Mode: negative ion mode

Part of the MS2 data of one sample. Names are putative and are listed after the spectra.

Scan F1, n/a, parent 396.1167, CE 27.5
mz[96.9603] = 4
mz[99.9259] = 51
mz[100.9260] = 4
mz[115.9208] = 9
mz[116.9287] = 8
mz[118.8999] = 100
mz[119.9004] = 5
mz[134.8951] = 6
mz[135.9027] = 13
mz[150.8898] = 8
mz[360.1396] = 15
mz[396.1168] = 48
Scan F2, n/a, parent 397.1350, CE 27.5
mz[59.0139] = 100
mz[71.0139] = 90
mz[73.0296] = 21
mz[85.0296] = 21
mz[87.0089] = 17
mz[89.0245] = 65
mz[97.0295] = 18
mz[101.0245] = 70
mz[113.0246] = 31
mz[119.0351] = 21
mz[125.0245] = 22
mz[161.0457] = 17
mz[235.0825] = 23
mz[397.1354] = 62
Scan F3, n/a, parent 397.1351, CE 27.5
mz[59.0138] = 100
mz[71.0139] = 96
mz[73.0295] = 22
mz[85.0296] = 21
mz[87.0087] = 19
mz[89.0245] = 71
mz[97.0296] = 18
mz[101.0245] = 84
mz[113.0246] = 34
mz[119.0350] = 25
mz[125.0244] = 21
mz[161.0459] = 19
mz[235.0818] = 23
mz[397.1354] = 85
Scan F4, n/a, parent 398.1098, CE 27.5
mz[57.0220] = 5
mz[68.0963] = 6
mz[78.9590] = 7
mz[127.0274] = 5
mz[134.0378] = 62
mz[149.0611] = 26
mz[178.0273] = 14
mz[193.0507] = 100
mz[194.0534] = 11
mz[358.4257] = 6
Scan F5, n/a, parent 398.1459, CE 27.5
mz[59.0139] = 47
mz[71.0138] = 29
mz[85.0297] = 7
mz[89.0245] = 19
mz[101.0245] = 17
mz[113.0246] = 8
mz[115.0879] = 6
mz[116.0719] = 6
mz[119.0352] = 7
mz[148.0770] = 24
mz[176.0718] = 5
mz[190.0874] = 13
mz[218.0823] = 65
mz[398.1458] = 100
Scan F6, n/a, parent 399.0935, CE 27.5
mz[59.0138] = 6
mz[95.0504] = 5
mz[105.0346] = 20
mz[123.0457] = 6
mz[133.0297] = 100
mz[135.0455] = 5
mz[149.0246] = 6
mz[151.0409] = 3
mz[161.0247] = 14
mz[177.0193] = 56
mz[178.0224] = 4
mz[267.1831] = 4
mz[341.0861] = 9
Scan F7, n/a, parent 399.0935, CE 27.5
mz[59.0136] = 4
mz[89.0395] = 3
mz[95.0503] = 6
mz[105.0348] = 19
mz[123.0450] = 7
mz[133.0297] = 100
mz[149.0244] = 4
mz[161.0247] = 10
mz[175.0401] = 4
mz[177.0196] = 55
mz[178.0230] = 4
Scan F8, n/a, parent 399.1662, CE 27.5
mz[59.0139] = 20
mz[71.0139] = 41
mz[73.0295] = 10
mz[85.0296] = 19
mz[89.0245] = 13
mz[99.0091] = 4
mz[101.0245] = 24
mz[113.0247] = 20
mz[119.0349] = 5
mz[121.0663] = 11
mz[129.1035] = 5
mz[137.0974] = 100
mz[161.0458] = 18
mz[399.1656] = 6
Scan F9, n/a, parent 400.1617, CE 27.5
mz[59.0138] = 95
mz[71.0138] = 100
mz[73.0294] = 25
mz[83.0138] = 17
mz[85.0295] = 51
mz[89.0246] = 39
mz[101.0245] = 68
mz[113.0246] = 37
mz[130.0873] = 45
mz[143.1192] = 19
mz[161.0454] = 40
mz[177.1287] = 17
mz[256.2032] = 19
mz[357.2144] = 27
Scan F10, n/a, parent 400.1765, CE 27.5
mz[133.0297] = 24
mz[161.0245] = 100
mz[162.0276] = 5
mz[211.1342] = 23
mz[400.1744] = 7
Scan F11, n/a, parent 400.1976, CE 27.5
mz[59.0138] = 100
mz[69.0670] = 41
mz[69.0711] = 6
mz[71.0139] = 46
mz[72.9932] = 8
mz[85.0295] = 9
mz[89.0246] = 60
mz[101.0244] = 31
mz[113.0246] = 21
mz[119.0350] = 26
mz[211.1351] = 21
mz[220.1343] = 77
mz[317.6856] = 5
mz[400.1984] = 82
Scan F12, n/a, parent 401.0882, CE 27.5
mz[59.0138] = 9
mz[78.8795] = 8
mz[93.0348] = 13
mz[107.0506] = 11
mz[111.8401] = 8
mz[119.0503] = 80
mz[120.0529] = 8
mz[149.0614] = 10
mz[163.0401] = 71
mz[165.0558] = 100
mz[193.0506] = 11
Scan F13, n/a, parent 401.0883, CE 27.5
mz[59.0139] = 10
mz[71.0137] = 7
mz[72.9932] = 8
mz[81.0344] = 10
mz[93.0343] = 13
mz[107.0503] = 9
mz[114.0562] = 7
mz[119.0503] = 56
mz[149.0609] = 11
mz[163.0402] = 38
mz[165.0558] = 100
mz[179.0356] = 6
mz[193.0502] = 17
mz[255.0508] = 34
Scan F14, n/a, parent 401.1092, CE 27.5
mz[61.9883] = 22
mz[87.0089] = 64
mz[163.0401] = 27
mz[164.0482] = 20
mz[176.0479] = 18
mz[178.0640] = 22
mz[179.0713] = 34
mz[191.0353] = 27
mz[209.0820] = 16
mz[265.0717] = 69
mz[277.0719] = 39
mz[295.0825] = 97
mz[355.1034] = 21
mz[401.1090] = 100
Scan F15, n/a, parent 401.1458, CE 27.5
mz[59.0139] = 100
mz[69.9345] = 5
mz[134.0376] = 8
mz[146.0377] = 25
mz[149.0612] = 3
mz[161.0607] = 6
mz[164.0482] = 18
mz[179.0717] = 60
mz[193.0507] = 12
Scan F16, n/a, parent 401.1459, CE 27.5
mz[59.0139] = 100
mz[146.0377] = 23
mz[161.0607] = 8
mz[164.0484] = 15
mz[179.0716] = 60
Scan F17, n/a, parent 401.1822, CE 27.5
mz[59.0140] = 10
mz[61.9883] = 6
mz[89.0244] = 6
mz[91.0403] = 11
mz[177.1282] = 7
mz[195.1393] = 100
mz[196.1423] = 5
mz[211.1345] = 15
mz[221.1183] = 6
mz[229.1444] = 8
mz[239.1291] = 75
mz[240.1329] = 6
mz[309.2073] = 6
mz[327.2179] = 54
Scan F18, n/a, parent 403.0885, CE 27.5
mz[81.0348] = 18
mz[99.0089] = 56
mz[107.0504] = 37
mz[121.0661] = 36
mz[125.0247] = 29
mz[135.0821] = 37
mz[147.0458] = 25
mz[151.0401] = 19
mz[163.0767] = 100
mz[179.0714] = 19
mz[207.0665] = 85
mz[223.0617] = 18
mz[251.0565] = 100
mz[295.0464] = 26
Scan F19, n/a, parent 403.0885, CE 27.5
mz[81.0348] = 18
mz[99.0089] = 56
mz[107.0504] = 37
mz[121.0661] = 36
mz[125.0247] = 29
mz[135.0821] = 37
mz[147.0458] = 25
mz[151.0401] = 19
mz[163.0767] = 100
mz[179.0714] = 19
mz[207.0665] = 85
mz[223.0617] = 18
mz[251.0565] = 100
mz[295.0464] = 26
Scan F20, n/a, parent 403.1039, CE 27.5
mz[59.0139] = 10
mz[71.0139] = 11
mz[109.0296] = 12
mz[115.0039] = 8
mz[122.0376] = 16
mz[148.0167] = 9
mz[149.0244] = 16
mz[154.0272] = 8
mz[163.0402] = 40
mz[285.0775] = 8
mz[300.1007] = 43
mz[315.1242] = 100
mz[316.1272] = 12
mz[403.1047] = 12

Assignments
F1 (396.1167): Unassigned.
F2 (397.1350): Ion formula C15H25O12-; adduct and structure open.
Peak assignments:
m/z 59.0139 C2H3O2-
m/z 71.0139 C3H3O2-
m/z 73.0296 C3H5O2-
m/z 85.0296 C4H5O2-
m/z 87.0089 C3H3O3-
m/z 89.0245 C3H5O3-
m/z 97.0295 C5H5O2-
m/z 101.0245 C4H5O3-
m/z 113.0246 C5H5O3-
m/z 119.0351 C4H7O4-
m/z 125.0245 C6H5O3-
m/z 161.0457 C6H9O5-
m/z 235.0825 C9H15O7-
m/z 397.1354 precursor
F3 (397.1351): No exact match. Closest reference: Palatinose, O=C(CO)C(O)C(O)C(O)COC1OC(CO)C(O)C(O)C1O ([M-H]- 341.1089), shifted by +56.0262 (+C3H4O). (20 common, 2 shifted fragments) That gives C15H26O12 ([M-H]-). The scaffold is a hypothesis.
Peak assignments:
m/z 59.0138 C2H3O2-
m/z 71.0139 C3H3O2-
m/z 73.0295 C3H5O2-
m/z 85.0296 C4H5O2-
m/z 87.0087 C3H3O3-
m/z 89.0245 C3H5O3-
m/z 97.0296 C5H5O2-
m/z 101.0245 C4H5O3-
m/z 113.0246 C5H5O3-
m/z 119.0350 C4H7O4-
m/z 125.0244 C6H5O3-
m/z 161.0459 C6H9O5-
m/z 397.1354 precursor
F4 (398.1098): Unassigned.
F5 (398.1459): Likely formula C18H25NO9 ([M-H]-, ion C18H24NO9-).
Peak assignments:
m/z 59.0139 C2H3O2-
m/z 71.0138 C3H3O2-
m/z 85.0297 C4H5O2-
m/z 89.0245 C3H5O3-
m/z 101.0245 C4H5O3-
m/z 113.0246 C5H5O3-
m/z 116.0719 C5H10NO2-
m/z 119.0352 C4H7O4-
m/z 148.0770 C9H10NO-
m/z 176.0718 C10H10NO2-
m/z 190.0874 C11H12NO2-
m/z 218.0823 C12H12NO3-
m/z 398.1458 precursor
Ranked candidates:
O=C1CC(OC2OC(CO)C(O)C(O)C2O)CN1Cc1ccccc1 as [M+HCOO]- 9%
CC(=O)OCc1ccc(NC(=O)CCOC2OC(CO)C(O)C(O)C2O)cc1 as [M-H]- 3%
something else 88%
F6 (399.0935): Ion formula C17H19O11-; adduct and structure open.
Peak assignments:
m/z 59.0138 C2H3O2-
m/z 95.0504 C6H7O-
m/z 105.0346 C7H5O-
m/z 123.0457 C7H7O2-
m/z 133.0297 C8H5O2-
m/z 135.0455 C8H7O2-
m/z 149.0246 C8H5O3-
m/z 161.0247 C9H5O3-
m/z 177.0193 C9H5O4-
F7 (399.0935): Ion formula C17H19O11-; adduct and structure open.
Peak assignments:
m/z 59.0136 C2H3O2-
m/z 95.0503 C6H7O-
m/z 105.0348 C7H5O-
m/z 123.0450 C7H7O2-
m/z 133.0297 C8H5O2-
m/z 149.0244 C8H5O3-
m/z 161.0247 C9H5O3-
m/z 175.0401 C10H7O3-
m/z 177.0196 C9H5O4-
F8 (399.1662): Likely formula C19H28O9 ([M-H]-, ion C19H27O9-).
Peak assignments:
m/z 59.0139 C2H3O2-
m/z 71.0139 C3H3O2-
m/z 73.0295 C3H5O2-
m/z 85.0296 C4H5O2-
m/z 89.0245 C3H5O3-
m/z 99.0091 C4H3O3-
m/z 101.0245 C4H5O3-
m/z 113.0247 C5H5O3-
m/z 119.0349 C4H7O4-
m/z 121.0663 C8H9O-
m/z 137.0974 C9H13O-
m/z 161.0458 C6H9O5-
m/z 399.1656 precursor
F9 (400.1617): Ion formula C18H26NO9-; adduct and structure open.
Peak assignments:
m/z 59.0138 C2H3O2-
m/z 71.0138 C3H3O2-
m/z 73.0294 C3H5O2-
m/z 83.0138 C4H3O2-
m/z 85.0295 C4H5O2-
m/z 89.0246 C3H5O3-
m/z 101.0245 C4H5O3-
m/z 113.0246 C5H5O3-
m/z 130.0873 C6H12NO2-
m/z 161.0454 C6H9O5-
m/z 177.1287 C12H17O-
F10 (400.1765): Likely formula C22H27NO6 ([M-H]-, ion C22H26NO6-).
Peak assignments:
m/z 133.0297 C8H5O2-
m/z 161.0245 C9H5O3-
m/z 211.1342 C12H19O3-
m/z 400.1744 precursor
Ranked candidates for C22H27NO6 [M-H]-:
CC(C)(C)OC(=O)NCC1CCC(C(=O)Oc2ccc3ccc(=O)oc3c2)CC1 11%
something else 89%
F11 (400.1976): Ion formula C19H30NO8-; adduct and structure open.
Peak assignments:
m/z 59.0138 C2H3O2-
m/z 69.0711 C5H9-
m/z 71.0139 C3H3O2-
m/z 72.9932 C2HO3-
m/z 85.0295 C4H5O2-
m/z 89.0246 C3H5O3-
m/z 101.0244 C4H5O3-
m/z 113.0246 C5H5O3-
m/z 119.0350 C4H7O4-
m/z 211.1351 C12H19O3-
m/z 220.1343 C13H18NO2-
m/z 400.1984 precursor
F12 (401.0882): Likely formula C20H18O9 ([M-H]-, ion C20H17O9-). Likely class: Cinnamic acids and derivatives.
Peak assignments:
m/z 59.0138 C2H3O2-
m/z 93.0348 C6H5O-
m/z 107.0506 C7H7O-
m/z 119.0503 C8H7O-
m/z 149.0614 C9H9O2-
m/z 163.0401 C9H7O3-
m/z 165.0558 C9H9O3-
m/z 193.0506 C10H9O4-
Ranked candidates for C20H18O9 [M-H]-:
Cimicifugic acid K, O=C(C=Cc1ccc(O)cc1)OC(C(=O)O)C(O)(Cc1ccc(O)cc1)C(=O)O 16%
O=C(C=Cc1ccc(O)cc1)OC(Cc1ccc(O)cc1)(C(=O)O)C(O)C(=O)O (in silico) 5%
something else 79%
F13 (401.0883): Likely formula C20H18O9 ([M-H]-, ion C20H17O9-). Likely class: Cinnamic acids and derivatives.
Peak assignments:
m/z 59.0139 C2H3O2-
m/z 71.0137 C3H3O2-
m/z 72.9932 C2HO3-
m/z 81.0344 C5H5O-
m/z 93.0343 C6H5O-
m/z 107.0503 C7H7O-
m/z 119.0503 C8H7O-
m/z 149.0609 C9H9O2-
m/z 163.0402 C9H7O3-
m/z 165.0558 C9H9O3-
m/z 179.0356 C9H7O4-
m/z 193.0502 C10H9O4-
m/z 255.0508 C11H11O7-
Ranked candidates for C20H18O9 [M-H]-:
Cimicifugic acid K, O=C(C=Cc1ccc(O)cc1)OC(C(=O)O)C(O)(Cc1ccc(O)cc1)C(=O)O 16%
O=C(C=Cc1ccc(O)cc1)OC(Cc1ccc(O)cc1)(C(=O)O)C(O)C(=O)O (in silico) 5%
something else 79%
F14 (401.1092): Ion formula C17H21O11-; adduct and structure open.
Peak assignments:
m/z 87.0089 C3H3O3-
m/z 163.0401 C9H7O3-
m/z 164.0482 C9H8O3-•
m/z 176.0479 C10H8O3-•
m/z 178.0640 C10H10O3-•
m/z 179.0713 C10H11O3-
m/z 191.0353 C10H7O4-
m/z 209.0820 C11H13O4-
m/z 265.0717 C13H13O6-
m/z 277.0719 C14H13O6-
m/z 295.0825 C14H15O7-
m/z 355.1034 C16H19O9- loss of CH2O2
m/z 401.1090 precursor
F15 (401.1458): Ion formula C18H25O10-; adduct and structure open. Likely class: Organooxygen compounds.
Peak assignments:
m/z 59.0139 C2H3O2-
m/z 146.0377 C9H6O2-•
m/z 161.0607 C10H9O2-
m/z 164.0482 C9H8O3-•
m/z 179.0717 C10H11O3-
m/z 193.0507 C10H9O4-
F16 (401.1459): Ion formula C18H25O10-; adduct and structure open. Likely class: Organooxygen compounds.
Peak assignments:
m/z 59.0139 C2H3O2-
m/z 146.0377 C9H6O2-•
m/z 161.0607 C10H9O2-
m/z 164.0484 C9H8O3-•
m/z 179.0716 C10H11O3-
F17 (401.1822): Likely formula C19H30O9 ([M-H]-, ion C19H29O9-).
Peak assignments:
m/z 59.0140 C2H3O2-
m/z 89.0244 C3H5O3-
m/z 91.0403 C3H7O3-
m/z 177.1282 C12H17O-
m/z 195.1393 C12H19O2-
m/z 211.1345 C12H19O3-
m/z 221.1183 C13H17O3-
m/z 229.1444 C12H21O4-
m/z 239.1291 C13H19O4-
F18 (403.0885): Likely formula C16H20O12 ([M-H]-, ion C16H19O12-).
Peak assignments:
m/z 81.0348 C5H5O-
m/z 99.0089 C4H3O3-
m/z 107.0504 C7H7O-
m/z 121.0661 C8H9O-
m/z 125.0247 C6H5O3-
m/z 135.0821 C9H11O-
m/z 147.0458 C9H7O2-
m/z 151.0401 C8H7O3-
m/z 163.0767 C10H11O2-
m/z 179.0714 C10H11O3-
m/z 207.0665 C11H11O4-
m/z 223.0617 C11H11O5-
m/z 251.0565 C12H11O6-
m/z 295.0464 C13H11O8-
F19 (403.0885): Likely formula C16H20O12 ([M-H]-, ion C16H19O12-).
Peak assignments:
m/z 81.0348 C5H5O-
m/z 99.0089 C4H3O3-
m/z 107.0504 C7H7O-
m/z 121.0661 C8H9O-
m/z 125.0247 C6H5O3-
m/z 135.0821 C9H11O-
m/z 147.0458 C9H7O2-
m/z 151.0401 C8H7O3-
m/z 163.0767 C10H11O2-
m/z 179.0714 C10H11O3-
m/z 207.0665 C11H11O4-
m/z 223.0617 C11H11O5-
m/z 251.0565 C12H11O6-
m/z 295.0464 C13H11O8-
F20 (403.1039): Likely formula C20H20O9 ([M-H]-, ion C20H19O9-).
Peak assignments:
m/z 59.0139 C2H3O2-
m/z 71.0139 C3H3O2-
m/z 109.0296 C6H5O2-
m/z 115.0039 C4H3O4-
m/z 122.0376 C7H6O2-•
m/z 149.0244 C8H5O3-
m/z 163.0402 C9H7O3-
m/z 285.0775 C16H13O5-
m/z 300.1007 C17H16O5-•
m/z 315.1242 C18H19O5- loss of C2O4
m/z 403.1047 precursor
Ranked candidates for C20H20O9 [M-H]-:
COc1cc(C2OC(c3ccc(O)c(OC)c3)C(C(=O)O)C2C(=O)O)ccc1O 11%
something else 89%
